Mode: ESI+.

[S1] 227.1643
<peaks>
MZ=81.070|INT=20 "C6H9+ (loss of C7H14O3)"
MZ=93.070|INT=29 "C7H9+ (loss of C6H14O3)"
MZ=95.049|INT=41 "C6H7O+ (loss of C7H16O2)"
MZ=95.086|INT=27 "C7H11+ (loss of C6H12O3)"
MZ=97.065|INT=24 "C6H9O+ (loss of C7H14O2)"
MZ=99.044|INT=16 "C5H7O2+ (loss of C8H16O)"
MZ=99.080|INT=16 "C6H11O+ (loss of C7H12O2)"
MZ=105.070|INT=25 "C8H9+ (loss of C5H14O3)"
MZ=107.085|INT=29 "C8H11+ (loss of C5H12O3)"
MZ=109.065|INT=28 "C7H9O+ (loss of C6H14O2)"
MZ=109.101|INT=31 "C8H13+ (loss of C5H10O3)"
MZ=119.086|INT=9 "C9H11+ (loss of C4H12O3)"
MZ=121.101|INT=47 "C9H13+ (loss of C4H10O3)"
MZ=123.117|INT=9 "C9H15+ (loss of C4H8O3)"
MZ=125.096|INT=17 "C8H13O+ (loss of C5H10O2)"
MZ=131.086|INT=9 "C10H11+ (loss of C3H12O3)"
MZ=133.101|INT=61 "C10H13+ (loss of C3H10O3)"
MZ=137.096|INT=9 "C9H13O+ (loss of C4H10O2)"
MZ=139.112|INT=16 "C9H15O+ (loss of C4H8O2)"
MZ=147.117|INT=28 "C11H15+ (loss of C2H8O3)"
MZ=149.133|INT=28 "C11H17+ (loss of C2H6O3)"
MZ=151.112|INT=36 "C10H15O+ (loss of C3H8O2)"
MZ=153.091|INT=30 "C9H13O2+ (loss of C4H10O)"
MZ=173.133|INT=31 "C13H17+ (loss of 3 H2O)"
MZ=191.143|INT=32 "C13H19O+ (loss of 2 H2O)"
MZ=209.118|INT=15
MZ=209.154|INT=61 "C13H21O2+ (loss of H2O)"
MZ=227.165|INT=100 "C13H23O3+ (precursor)"
</peaks>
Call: Likely formula C13H22O3 ([M+H]+, ion C13H23O3+). RT = 2.4 min

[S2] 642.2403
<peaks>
MZ=81.034|INT=7 "C5H5O+"
MZ=85.028|INT=31 "C4H5O2+"
MZ=91.054|INT=22 "C7H7+"
MZ=97.028|INT=21 "C5H5O2+"
MZ=103.054|INT=15 "C8H7+"
MZ=105.018|INT=6 "C3H5O4+"
MZ=105.070|INT=7 "C8H9+"
MZ=109.029|INT=24 "C6H5O2+"
MZ=119.049|INT=47 "C8H7O+"
MZ=127.039|INT=24 "C6H7O3+"
MZ=131.049|INT=67 "C9H7O+"
MZ=133.065|INT=16 "C9H9O+"
MZ=137.060|INT=100 "C8H9O2+"
MZ=147.044|INT=23 "C9H7O2+"
MZ=151.076|INT=51 "C9H11O2+"
MZ=159.029|INT=7 "C6H7O5+"
MZ=161.060|INT=46 "C10H9O2+"
MZ=163.039|INT=9 "C9H7O3+"
MZ=163.075|INT=100 "C10H11O2+"
MZ=175.076|INT=49 "C11H11O2+"
MZ=177.054|INT=8 "C10H9O3+"
MZ=179.070|INT=34 "C10H11O3+"
MZ=187.076|INT=25 "C12H11O2+"
MZ=219.103|INT=7
MZ=279.100|INT=6
MZ=309.112|INT=33 "C19H17O4+"
MZ=311.128|INT=17 "C19H19O4+"
MZ=341.140|INT=16 "C20H21O5+"
</peaks>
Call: Likely formula C29H36O15 ([M+NH4]+, ion C29H40NO15+). RT = 2.4 min.
Chance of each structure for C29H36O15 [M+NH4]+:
- COc1cc(C=CCO)ccc1OC(CO)C(O)c1ccc(OC2OC(COC(=O)CC(=O)O)C(O)C(O)C2O)c(OC)c1 (in silico): 6%
- COc1cc(C(OC2OC(COC(=O)CC(=O)O)C(O)C(O)C2O)C(CO)Oc2ccc(C=CCO)cc2OC)ccc1O (in silico): 4%
- none of these: 90%

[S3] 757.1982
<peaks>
MZ=119.049|INT=7 "C8H7O+"
MZ=147.044|INT=100 "C9H7O2+"
MZ=165.055|INT=3
MZ=287.055|INT=3
MZ=291.086|INT=7 "C15H15O6+"
MZ=299.055|INT=26 "C16H11O6+"
MZ=311.055|INT=3
MZ=325.071|INT=4
MZ=329.066|INT=43 "C17H13O7+"
MZ=339.086|INT=3
MZ=353.066|INT=19 "C19H13O7+"
MZ=365.066|INT=4
MZ=377.066|INT=3
MZ=383.076|INT=9 "C20H15O8+"
MZ=395.076|INT=7 "C21H15O8+"
MZ=413.087|INT=7 "C21H17O9+"
MZ=431.097|INT=9 "C21H19O10+"
MZ=449.108|INT=9 "C21H21O11+"
</peaks>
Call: Isoorientin 2''-[p-coumaroyl-(->6)-glucoside], O=C(C=Cc1ccc(O)cc1)OCC1OC(OC2C(c3c(O)cc4oc(-c5ccc(O)c(O)c5)cc(=O)c4c3O)OC(CO)C(O)C2O)C(O)C(O)C1O or a close isomer (C36H36O18, [M+H]+). Class: Flavonoids. RT = 2.4 min.
Chance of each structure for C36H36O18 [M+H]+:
- Isoorientin 2''-[p-coumaroyl-(->6)-glucoside], O=C(C=Cc1ccc(O)cc1)OCC1OC(OC2C(c3c(O)cc4oc(-c5ccc(O)c(O)c5)cc(=O)c4c3O)OC(CO)C(O)C2O)C(O)C(O)C1O: 10%
- O=C(C=Cc1ccc(O)cc1)OCC1OC(Oc2cc3oc(-c4ccc(O)c(O)c4)cc(=O)c3c(O)c2C2OC(CO)C(O)C(O)C2O)C(O)C(O)C1O (in silico): 7%
- none of these: 83%

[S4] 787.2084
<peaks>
MZ=117.033|INT=4
MZ=145.028|INT=25 "C9H5O2+"
MZ=177.055|INT=100 "C10H9O3+"
MZ=287.055|INT=3
MZ=299.055|INT=20 "C16H11O6+"
MZ=321.097|INT=6 "C16H17O7+"
MZ=325.070|INT=4
MZ=329.066|INT=34 "C17H13O7+"
MZ=353.066|INT=17 "C19H13O7+"
MZ=383.076|INT=7 "C20H15O8+"
MZ=395.076|INT=7 "C21H15O8+"
MZ=413.087|INT=6 "C21H17O9+"
MZ=431.098|INT=8 "C21H19O10+"
MZ=449.108|INT=8 "C21H21O11+"
</peaks>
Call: COc1cc(C=CC(=O)OCC2OC(OC3C(c4c(O)cc5oc(-c6ccc(O)c(O)c6)cc(=O)c5c4O)OC(CO)C(O)C3O)C(O)C(O)C2O)ccc1O or a close isomer (C37H38O19, [M+H]+). Class: Flavonoids. RT = 2.4 min.
Chance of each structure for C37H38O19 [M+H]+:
- COc1cc(C=CC(=O)OCC2OC(OC3C(c4c(O)cc5oc(-c6ccc(O)c(O)c6)cc(=O)c5c4O)OC(CO)C(O)C3O)C(O)C(O)C2O)ccc1O: 19%
- 7-O-(6-feruoylglucosyl)isoorientin, COc1cc(C=CC(=O)OCC2OC(Oc3cc4oc(-c5ccc(O)c(O)c5)cc(=O)c4c(O)c3C3OC(CO)C(O)C(O)C3O)C(O)C(O)C2O)ccc1O: 8%
- none of these: 73%

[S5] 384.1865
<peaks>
MZ=81.034|INT=14 "C5H5O+"
MZ=85.029|INT=100 "C4H5O2+"
MZ=87.008|INT=36 "C3H3O3+"
MZ=97.028|INT=46 "C5H5O2+"
MZ=99.044|INT=17 "C5H7O2+"
MZ=105.018|INT=100 "C3H5O4+"
MZ=109.028|INT=38 "C6H5O2+"
MZ=119.107|INT=5 "C6H15O2+"
MZ=127.039|INT=100 "C6H7O3+"
MZ=129.018|INT=4
MZ=145.050|INT=38 "C6H9O4+"
MZ=153.055|INT=7 "C8H9O3+"
MZ=159.029|INT=25 "C6H7O5+"
MZ=189.040|INT=5 "C7H9O6+ (loss of C8H21NO4)"
MZ=213.040|INT=7
MZ=231.050|INT=26
MZ=249.061|INT=6
</peaks>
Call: Likely formula C15H26O10 ([M+NH4]+, ion C15H30NO10+). Class: Organooxygen compounds. RT = 2.4 min.
Chance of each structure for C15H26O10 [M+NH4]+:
- CCCCOCCOC1OC(COC(=O)CC(=O)O)C(O)C(O)C1O (in silico): 19%
- none of these: 81%

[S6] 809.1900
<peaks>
MZ=88.057|INT=4
MZ=92.983|INT=4
MZ=145.029|INT=4 "C9H5O2+"
MZ=149.103|INT=4
MZ=177.055|INT=16 "C10H9O3+"
MZ=238.821|INT=4
MZ=302.795|INT=4
MZ=453.079|INT=31 "C21H18NaO10+"
MZ=471.087|INT=7
MZ=490.471|INT=5
MZ=809.191|INT=100 "C37H38NaO19+ (precursor)"
</peaks>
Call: COc1cc(C=CC(=O)OCC2OC(OC3C(c4c(O)cc5oc(-c6ccc(O)c(O)c6)cc(=O)c5c4O)OC(CO)C(O)C3O)C(O)C(O)C2O)ccc1O or a close isomer (C37H38O19, [M+Na]+). Class: Flavonoids. This ion alone may not settle the call. RT = 2.4 min

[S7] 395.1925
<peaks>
MZ=81.034|INT=5 "C5H5O+"
MZ=85.028|INT=47 "C4H5O2+"
MZ=87.008|INT=21 "C3H3O3+"
MZ=97.028|INT=18 "C5H5O2+"
MZ=99.044|INT=5 "C5H7O2+"
MZ=105.018|INT=48 "C3H5O4+"
MZ=109.029|INT=22 "C6H5O2+"
MZ=111.117|INT=69 "C8H15+"
MZ=127.039|INT=41 "C6H7O3+"
MZ=129.127|INT=100 "C8H17O+"
MZ=145.050|INT=15 "C6H9O4+"
MZ=147.139|INT=4
MZ=159.030|INT=3
MZ=188.871|INT=4
MZ=219.799|INT=4
MZ=231.050|INT=11
MZ=367.138|INT=4
</peaks>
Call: Likely formula C17H30O10 ([M+H]+, ion C17H31O10+). Class: Fatty Acyls. RT = 2.5 min

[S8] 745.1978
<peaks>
MZ=151.039|INT=100 "C8H7O3+"
MZ=169.050|INT=7 "C8H9O4+"
MZ=283.060|INT=39 "C16H11O5+"
MZ=295.081|INT=8 "C14H15O7+"
MZ=309.075|INT=7 "C18H13O5+"
MZ=313.070|INT=79 "C17H13O6+"
MZ=323.091|INT=5 "C19H15O5+"
MZ=337.071|INT=32 "C19H13O6+"
MZ=349.069|INT=6
MZ=361.071|INT=5 "C21H13O6+"
MZ=367.082|INT=13 "C20H15O7+"
MZ=379.082|INT=11 "C21H15O7+"
MZ=397.091|INT=11
MZ=415.103|INT=14 "C21H19O9+"
MZ=433.113|INT=13 "C21H21O10+"
</peaks>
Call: Likely formula C35H36O18 ([M+H]+, ion C35H37O18+). Class: Flavonoids. RT = 2.5 min.
Chance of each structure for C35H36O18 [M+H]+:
- COc1cc(C(=O)OCC2OC(OC3C(c4c(O)cc5oc(-c6ccc(O)cc6)cc(=O)c5c4O)OC(CO)C(O)C3O)C(O)C(O)C2O)ccc1O (in silico): 10%
- none of these: 90%

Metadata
Organism or sample type: Cucumis melo
Instrument: q-exactive
Run details: material: leaf; treatment: seed bacterization with Bacillus subtilis 3610; time: 45 days plant
Study: Bacterized plants 2 - control and 3610
Repository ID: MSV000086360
